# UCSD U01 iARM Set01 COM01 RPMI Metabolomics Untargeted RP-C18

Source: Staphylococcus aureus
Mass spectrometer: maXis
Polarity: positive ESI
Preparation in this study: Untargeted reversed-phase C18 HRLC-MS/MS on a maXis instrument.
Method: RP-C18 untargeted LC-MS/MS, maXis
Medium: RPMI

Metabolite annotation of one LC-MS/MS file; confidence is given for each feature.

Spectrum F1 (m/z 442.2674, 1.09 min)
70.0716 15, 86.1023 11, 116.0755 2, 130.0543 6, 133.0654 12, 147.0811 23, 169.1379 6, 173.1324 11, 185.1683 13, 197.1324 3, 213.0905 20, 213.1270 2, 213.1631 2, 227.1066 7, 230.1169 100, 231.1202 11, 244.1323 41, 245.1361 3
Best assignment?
C20H36N5O6+; most likely C20H35N5O6 as [M+H]+. No structure assigned. Estimated probability 0.94.
Peak formulas, by exact mass: 133.0654: C9H9O+; 147.0811: C10H11O+; 173.1324: C13H17+; 213.0905: C14H13O2+; 227.1066: C15H15O2+; 230.1169: C14H16NO2+
Structure candidates for C20H35N5O6 [M+H]+, most likely first: CCC(C)C(N)C(=O)NC(C(=O)N1CCCC1C(=O)NC(CC(N)=O)C(=O)O)C(C)C (in silico), p=8%; CC(C)CC(N)C(=O)NC(C(=O)N1CCCC1C(=O)NC(CC(N)=O)C(=O)O)C(C)C (in silico), p=4%; other, p=88%

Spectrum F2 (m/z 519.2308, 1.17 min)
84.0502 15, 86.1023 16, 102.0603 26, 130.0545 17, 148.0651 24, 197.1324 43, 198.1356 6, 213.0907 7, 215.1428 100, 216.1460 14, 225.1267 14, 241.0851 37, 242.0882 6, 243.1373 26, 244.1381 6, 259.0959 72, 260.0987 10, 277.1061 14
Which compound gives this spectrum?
C21H35N4O11+; most likely C21H34N4O11 as [M+H]+. No structure assigned. Likely class: Polypeptides. Estimated probability 0.95.
Peak formulas, by exact mass: 197.1324: C15H17+; 213.0907: C14H13O2+; 215.1428: C15H19O+; 225.1267: C16H17O+; 241.0851: C15H13O3+; 243.1373: C16H19O2+
Structure candidates for C21H34N4O11 [M+H]+, most likely first: CC(C)CC(NC(=O)C(N)CCC(=O)O)C(=O)NC(CCC(=O)O)C(=O)NC(CCC(=O)O)C(=O)O (in silico), p=15%; other, p=85%

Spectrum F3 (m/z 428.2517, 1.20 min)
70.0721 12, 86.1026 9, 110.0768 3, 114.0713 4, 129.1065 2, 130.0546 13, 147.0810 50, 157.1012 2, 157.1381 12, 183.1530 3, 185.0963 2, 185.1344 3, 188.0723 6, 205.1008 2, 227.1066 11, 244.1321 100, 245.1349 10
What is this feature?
C19H34N5O6+; most likely C19H33N5O6 as [M+H]+. No structure assigned. Likely class: Polypeptides. Estimated probability 0.97.
Peak formulas, by exact mass: 147.0810: C10H11O+; 188.0723: C11H10NO2+; 227.1066: C15H15O2+
Structure candidates for C19H33N5O6 [M+H]+, most likely first: CCC(C)C(NC(=O)C(C)N)C(=O)N1CCCC1C(=O)NC(CCC(N)=O)C(=O)O (in silico), p=13%; CC(C)CC(NC(=O)C(C)N)C(=O)N1CCCC1C(=O)NC(CCC(N)=O)C(=O)O (in silico), p=8%; other, p=79%

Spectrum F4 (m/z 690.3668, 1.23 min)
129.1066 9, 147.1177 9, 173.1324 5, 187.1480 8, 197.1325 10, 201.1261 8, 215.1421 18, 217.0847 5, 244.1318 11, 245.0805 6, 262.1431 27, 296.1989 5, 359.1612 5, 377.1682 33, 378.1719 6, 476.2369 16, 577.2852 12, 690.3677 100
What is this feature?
C29H52N7O12+; most likely C29H51N7O12 as [M+H]+. No structure assigned. Estimated probability 0.98.
Peak formulas, by exact mass: 147.1177: C11H15+; 173.1324: C13H17+; 187.1480: C14H19+; 197.1325: C15H17+; 215.1421: C15H19O+; 476.2369: C19H34N5O9+; 690.3677: C29H52N7O12+ precursor

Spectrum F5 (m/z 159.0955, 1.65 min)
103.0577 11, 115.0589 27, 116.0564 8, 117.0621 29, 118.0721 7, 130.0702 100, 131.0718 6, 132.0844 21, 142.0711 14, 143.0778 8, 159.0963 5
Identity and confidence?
Level 4: C7H15N2S+.
Peak formulas, by exact mass: 103.0577: C5H11S+ (C2H4N2 lost); 115.0589: C6H11S+ (CH4N2 lost); 130.0702: C6H12NS+ (CH3N lost); 132.0844: C6H14NS+ (HCN lost); 159.0963: C7H15N2S+ precursor

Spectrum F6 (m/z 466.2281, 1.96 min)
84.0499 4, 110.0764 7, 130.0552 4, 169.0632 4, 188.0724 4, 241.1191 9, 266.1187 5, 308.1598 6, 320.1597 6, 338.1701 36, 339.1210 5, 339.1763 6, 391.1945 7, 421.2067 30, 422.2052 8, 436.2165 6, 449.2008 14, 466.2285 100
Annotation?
C19H33N5NaO7+; most likely C19H33N5O7 as [M+Na]+. No structure assigned. Estimated probability 0.93.
Peak formulas, by exact mass: 169.0632: C10H10NaO+; 188.0724: C11H10NO2+; 266.1187: C17H16NO2+; 391.1945: C17H28N4NaO5+ (C2H5NO2 lost); 421.2067: C18H30N4NaO6+ (CH3NO lost); 436.2165: C18H31N5NaO6+ (CH2O lost); 449.2008: C19H30N4NaO7+ (NH3 lost); 466.2285: C19H33N5NaO7+ precursor

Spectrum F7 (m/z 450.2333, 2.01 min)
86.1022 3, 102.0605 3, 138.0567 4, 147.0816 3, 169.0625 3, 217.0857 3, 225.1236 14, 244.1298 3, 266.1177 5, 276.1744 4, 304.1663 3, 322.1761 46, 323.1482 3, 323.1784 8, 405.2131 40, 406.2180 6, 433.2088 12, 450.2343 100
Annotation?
C19H33N5NaO6+; most likely C19H33N5O6 as [M+Na]+. No structure assigned. Estimated probability 0.95.
Peak formulas, by exact mass: 138.0567: C7H8NO2+; 147.0816: C10H11O+; 266.1177: C17H16NO2+; 405.2131: C18H30N4NaO5+ (CH3NO lost); 433.2088: C19H30N4NaO6+ (NH3 lost); 450.2343: C19H33N5NaO6+ precursor
Structure candidates for C19H33N5O6 [M+Na]+, most likely first: CC(C)CC(NC(=O)C(C)N)C(=O)N1CCCC1C(=O)NC(CCC(N)=O)C(=O)O (in silico), p=14%; CCC(C)C(NC(=O)C(C)N)C(=O)N1CCCC1C(=O)NC(CCC(N)=O)C(=O)O (in silico), p=5%; other, p=81%

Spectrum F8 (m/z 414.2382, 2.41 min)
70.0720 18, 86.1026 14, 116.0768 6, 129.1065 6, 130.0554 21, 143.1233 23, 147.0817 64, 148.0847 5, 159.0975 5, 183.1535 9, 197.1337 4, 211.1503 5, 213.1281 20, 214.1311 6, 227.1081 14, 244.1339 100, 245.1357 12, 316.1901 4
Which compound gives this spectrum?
C18H32N5O6+; most likely C18H31N5O6 as [M+H]+. No structure assigned. Likely class: Polypeptides. Estimated probability 0.91.
Peak formulas, by exact mass: 147.0817: C10H11O+; 197.1337: C15H17+; 213.1281: C15H17O+; 227.1081: C15H15O2+; 244.1339: C15H18NO2+
Structure candidates for C18H31N5O6 [M+H]+, most likely first: CCC(C)C(NC(=O)CN)C(=O)N1CCCC1C(=O)NC(CCC(N)=O)C(=O)O (in silico), p=11%; CC(C)CC(NC(=O)CN)C(=O)N1CCCC1C(=O)NC(CCC(N)=O)C(=O)O (in silico), p=5%; other, p=84%

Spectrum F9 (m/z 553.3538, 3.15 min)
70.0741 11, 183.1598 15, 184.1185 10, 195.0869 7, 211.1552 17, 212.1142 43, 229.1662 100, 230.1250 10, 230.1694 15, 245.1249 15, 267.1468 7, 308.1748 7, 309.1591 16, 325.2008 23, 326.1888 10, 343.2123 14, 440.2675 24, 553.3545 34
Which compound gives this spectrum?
Ion C24H45N10O5+; neutral C24H44N10O5, RDBE 8; structure open.
Peak formulas, by exact mass: 183.1598: C9H19N4+; 184.1185: C7H14N5O+; 211.1552: C10H19N4O+; 212.1142: C8H14N5O2+; 229.1662: C10H21N4O2+; 230.1250: C8H16N5O3+; 308.1748: C14H22N5O3+; 309.1591: C14H21N4O4+; 553.3545: C24H45N10O5+ precursor

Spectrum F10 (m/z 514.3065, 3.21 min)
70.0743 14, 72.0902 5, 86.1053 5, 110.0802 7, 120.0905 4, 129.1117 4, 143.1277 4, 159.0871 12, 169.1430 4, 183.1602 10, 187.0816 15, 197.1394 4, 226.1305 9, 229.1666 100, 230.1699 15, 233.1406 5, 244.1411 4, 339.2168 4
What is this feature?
Unknown.

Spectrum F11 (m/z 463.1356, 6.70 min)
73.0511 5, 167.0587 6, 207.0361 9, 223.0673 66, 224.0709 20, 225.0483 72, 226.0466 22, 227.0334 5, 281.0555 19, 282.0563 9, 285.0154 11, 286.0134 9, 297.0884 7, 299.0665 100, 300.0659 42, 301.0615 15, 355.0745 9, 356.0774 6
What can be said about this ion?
The ion is C23H22F3N2O3S+. Estimated probability 0.92.
Peak formulas, by exact mass: 356.0774: C19H15FNO3S+
